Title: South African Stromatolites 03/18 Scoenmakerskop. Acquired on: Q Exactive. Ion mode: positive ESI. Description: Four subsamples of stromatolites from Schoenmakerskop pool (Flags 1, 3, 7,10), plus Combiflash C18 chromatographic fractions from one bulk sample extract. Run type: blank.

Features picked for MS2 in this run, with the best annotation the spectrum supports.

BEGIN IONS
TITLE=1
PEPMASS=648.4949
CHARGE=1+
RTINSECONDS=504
299.2584 100 C18H35O3+
350.2453 22
81.0701 10 C6H9+
252.2690 10 C17H34N+
95.0856 9 C7H11+
83.0858 6 C6H11+
265.2524 6 C18H33O+
97.1013 6 C7H13+
109.1009 6 C8H13+
85.1013 5 C6H13+
97.0650 3
111.1170 3
123.1172 3
93.0698 3
121.1017 3
551.9642 3
163.9710 2
268.2640 2
END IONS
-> Ion C35H71NO7P+, likely [M+H]+ of C35H70NO7P; structure open. Class: Glycerophospholipids. (p = 0.98)

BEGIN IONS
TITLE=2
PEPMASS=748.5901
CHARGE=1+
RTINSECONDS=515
184.0735 100 C5H15NO4P+
748.5961 11
86.0966 11 C5H12N+
661.5374 10
124.9998 6 C2H6O4P+
236.1485 5 C10H22NO5+
185.0775 3
674.5670 2
95.0858 2
104.1070 2
576.5079 2
486.3808 2
627.4951 2
91.9050 2
607.5704 1
680.4982 1
498.3792 1
97.1012 1
276.0389 1
116.0711 1
579.5278 1
484.0195 1
203.7956 1
END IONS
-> PC 33:0, C41H82NO8P, [M+H]+; phosphatidylcholine by its class-specific fragments.

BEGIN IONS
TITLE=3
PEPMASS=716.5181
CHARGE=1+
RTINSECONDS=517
575.5039 100 C37H67O4+
95.0856 18 C7H11+
81.0701 17 C6H9+
629.5106 13
121.1013 11 C9H13+
83.0858 10 C6H11+
97.1014 10 C7H13+
109.1013 9 C8H13+
135.1169 9 C10H15+
237.2214 6 C16H29O+
93.0701 5 C7H9+
107.0857 5 C8H11+
642.5443 4
265.2523 4 C18H33O+
280.2639 4 C18H34NO+
123.1169 4 C9H15+
111.1169 4
149.1328 4
79.0545 3
137.1329 3
311.2591 2
339.2888 2
184.0736 2
657.5258 2
247.2420 2
163.1483 2
219.2109 2
113.0964 1
END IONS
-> Ion C39H75NO8P+, likely [M+H]+ of C39H74NO8P; structure open. Class: Glycerophospholipids. (p = 0.92)

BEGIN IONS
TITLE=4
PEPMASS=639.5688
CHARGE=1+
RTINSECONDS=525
115.0868 100 C5H11N2O+
639.5680 32 C38H75N2O5+ precursor
365.3164 11 C22H41N2O2+
116.0707 10 C5H10NO2+
383.3281 8 C22H43N2O3+
379.3318 7 C23H43N2O2+
351.3012 7 C21H39N2O2+
397.3445 6 C23H45N2O3+
369.3109 5 C21H41N2O3+
621.5582 4 C38H73N2O4+
380.3134 4
366.3020 3
352.2877 3
323.2701 2
141.0669 2
633.7497 2
418.6665 2
85.1012 2
109.1011 2
318.6962 2
83.0857 2
527.9705 2
97.1016 2
536.6013 2
137.9186 2
202.9189 2
84.0382 2
END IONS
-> [M+H]+ of C38H74N2O5: NAOrn 16:0/17:0, CCCCCCCCCCCCCCCC(=O)OC(CCCCCCCC)CCCCCCCC(=O)NC(CCCN)C(=O)O, or an isomer much like it. Class: Carboxylic acids and derivatives. (p = 0.94)

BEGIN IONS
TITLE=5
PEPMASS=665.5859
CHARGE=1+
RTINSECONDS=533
115.0868 100 C5H11N2O+
665.5834 47 C40H77N2O5+ precursor
365.3170 22 C22H41N2O2+
383.3279 17 C22H43N2O3+
116.0706 10 C5H10NO2+
578.5206 9
129.1022 7 C6H13N2O+
347.3076 6 C22H39N2O+
366.3000 6 C22H40NO3+
91.9053 6
524.4713 5 C32H62NO4+
81.0701 4 C6H9+
97.1009 4 C7H13+
447.8389 3
104.1069 3
417.8794 3
264.0090 3
85.1016 3
125.8831 3
END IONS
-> Ion C40H77N2O5+, likely [M+H]+ of C40H76N2O5; structure open. (p = 0.96).
Ranked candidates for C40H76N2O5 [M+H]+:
- 18% CCCCCCCCC=CCCCCCCCC(=O)OC(CCCCCCCCCCCCCC)CC(=O)NC(CCCN)C(=O)O (in silico)
- 9% CCCCCCCCC=CCCCCCCCC(=O)OC(CCCCCCCC)CCCCCCCC(=O)NC(CCCN)C(=O)O
- 73% not listed

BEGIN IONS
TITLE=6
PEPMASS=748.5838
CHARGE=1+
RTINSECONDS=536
184.0736 100 C5H15NO4P+
661.5420 10
86.0966 9 C5H12N+
236.1493 9 C10H22NO5+
627.4988 8 C33H72O8P+
124.9998 6 C2H6O4P+
140.0684 5
674.5745 3
680.4949 2
486.3759 2
185.0769 2
104.1069 2
144.1021 2
407.3348 2
95.0854 2
374.6716 1
580.3203 1
488.3973 1
113.0598 1
186.0762 1
507.5290 1
269.9765 1
380.0988 1
140.1195 1
257.8338 1
92.8959 1
END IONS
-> [M+H]+ of PC 33:0, C41H82NO8P (rule-based lipid annotation).

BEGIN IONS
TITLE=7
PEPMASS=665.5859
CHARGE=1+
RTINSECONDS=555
115.0867 100 C5H11N2O+
665.5815 37 C40H77N2O5+ precursor
116.0707 15 C5H10NO2+
365.3168 14 C22H41N2O2+
383.3268 8 C22H43N2O3+
129.1025 7 C6H13N2O+
366.3006 4 C22H40NO3+
347.3075 4 C22H39N2O+
351.3015 4
578.5245 4
141.0661 3
524.4845 3
392.8226 3
612.8881 3
377.3160 3
369.3123 3
121.1011 3
402.3215 3
97.1013 3
96.1202 2
159.0768 2
106.1056 2
113.0705 2
81.0705 2
END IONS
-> Ion C40H77N2O5+, likely [M+H]+ of C40H76N2O5; structure open. (p = 0.96).
Ranked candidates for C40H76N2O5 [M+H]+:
- 18% CCCCCCCCC=CCCCCCCCC(=O)OC(CCCCCCCCCCCCCC)CC(=O)NC(CCCN)C(=O)O (in silico)
- 9% CCCCCCCCC=CCCCCCCCC(=O)OC(CCCCCCCC)CCCCCCCC(=O)NC(CCCN)C(=O)O
- 73% not listed

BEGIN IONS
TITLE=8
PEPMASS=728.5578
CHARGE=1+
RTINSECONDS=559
365.3052 100 C23H41O3+
95.0855 40 C7H11+
364.2611 38
81.0702 38 C6H9+
266.2846 22 C18H36N+
97.1013 22 C7H13+
337.2747 20 C21H37O3+
109.1015 19 C8H13+
252.1434 19
83.0860 17 C6H11+
121.1011 14 C9H13+
273.2578 13 C20H33+
129.0546 12 C6H9O3+
135.1170 11 C10H15+
97.0652 10 C6H9O+
490.3690 9 C26H53NO5P+
123.1170 9 C9H15+
118.0861 8 C5H12NO2+
253.1477 8
93.0702 8 C7H9+
472.3605 8
107.0857 7 C8H11+
105.0701 7 C8H9+
79.0545 7 C6H7+
587.5420 7 C39H71O3+
161.1326 7 C12H17+
279.2698 7 C19H35O+
111.1166 6 C8H15+
END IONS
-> Ion C41H79NO7P+, likely [M+H]+ of C41H78NO7P; structure open. Class: Glycerophospholipids. (p = 0.99)

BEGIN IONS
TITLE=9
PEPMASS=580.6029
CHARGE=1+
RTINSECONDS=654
296.3314 100 C20H42N+
562.5926 29 C38H76NO+
284.2948 28 C18H38NO+
580.6055 12 C38H78NO2+ precursor
314.3421 10 C20H44NO+
97.1013 5 C7H13+
268.2982 5 C18H38N+
83.0857 4
282.3148 3 C19H40N+
111.1168 2 C8H15+
119.0855 2
88.0761 1
95.0854 1 C7H11+
532.2645 1
239.9331 1
145.1010 1
END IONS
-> Level 3: related to Cer 38:0;O2, with -O (-15.9949 Da). Likely C38H77NO2, observed as [M+H]+. The formula is firmer than the structure.

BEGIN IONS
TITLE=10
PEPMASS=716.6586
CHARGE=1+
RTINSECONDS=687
698.6464 100 C46H84NO3+
364.3588 25 C24H46NO+
629.5418 15
95.0856 14 C7H11+
81.0701 13 C6H9+
109.1013 12 C8H13+
346.3469 12 C24H44N+
121.1013 9 C9H13+
93.0700 8 C7H9+
698.5326 7
107.0855 7 C8H11+
680.6367 6 C46H82NO2+
97.1012 5 C7H13+
135.1168 5 C10H15+
413.0356 5
83.0856 5 C6H11+
79.0545 4
401.2567 4
235.1729 4
147.1176 4
END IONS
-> Ion formula probably C46H86NO4+. (p = 0.77)

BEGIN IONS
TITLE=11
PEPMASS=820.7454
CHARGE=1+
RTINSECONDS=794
549.4879 100 C35H65O4+
547.4720 47 C35H63O4+
81.0701 21 C6H9+
95.0856 19 C7H11+
83.0858 13 C6H11+
109.1014 12 C8H13+
121.1014 11 C9H13+
135.1169 10 C10H15+
97.1012 9 C7H13+
237.2223 8 C16H29O+
123.1170 7 C9H15+
107.0858 7 C8H11+
85.1012 6 C6H13+
137.1328 5 C10H17+
79.0546 5 C6H7+
111.1168 5 C8H15+
820.7533 5
93.0700 4 C7H9+
149.1324 4
532.7832 3
250.7906 3
139.0672 3
157.9352 3
91.9025 3
219.2122 3
306.3495 3
518.2893 3
91.9076 3
END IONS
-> Ion C51H98NO6+, likely [M+NH4]+ of C51H94O6; structure open. (p = 0.98)

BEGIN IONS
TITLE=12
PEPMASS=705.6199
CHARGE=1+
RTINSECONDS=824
115.0867 100 C5H11N2O+
705.6153 33 C43H81N2O5+ precursor
405.3480 25 C25H45N2O2+
564.5053 23
423.3600 11 C25H47N2O3+
116.0705 10 C5H10NO2+
95.0857 7 C7H11+
618.5501 7
406.3310 7 C25H44NO3+
387.3354 5 C25H43N2O+
631.5793 5 C40H75N2O3+
83.0857 5 C6H11+
91.9038 4
109.1014 3
184.0735 3
81.0701 3
135.1176 3
291.2684 3
133.0969 2
469.9585 2
97.1015 2
377.3125 2
121.1013 2
85.1013 2
316.7372 2
285.7446 2
295.2856 2
123.1172 2
END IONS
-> Ion C43H81N2O5+, likely [M+H]+ of C43H80N2O5; structure open. Class: Carboxylic acids and derivatives. (p = 0.94).
Ranked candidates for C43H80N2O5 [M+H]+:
- 19% CCCCCCCCC=CCCCCCCCC(=O)OC(CCCCCCCC=CCCCCCCCC)CC(=O)NC(CCCN)C(=O)O (in silico)
- 6% CCCCCCCCC=CCCCCCCCC(=O)OC(C=CCCCCCCCC)CCCCCCCCC(=O)NC(CCCN)C(=O)O
- 75% not listed
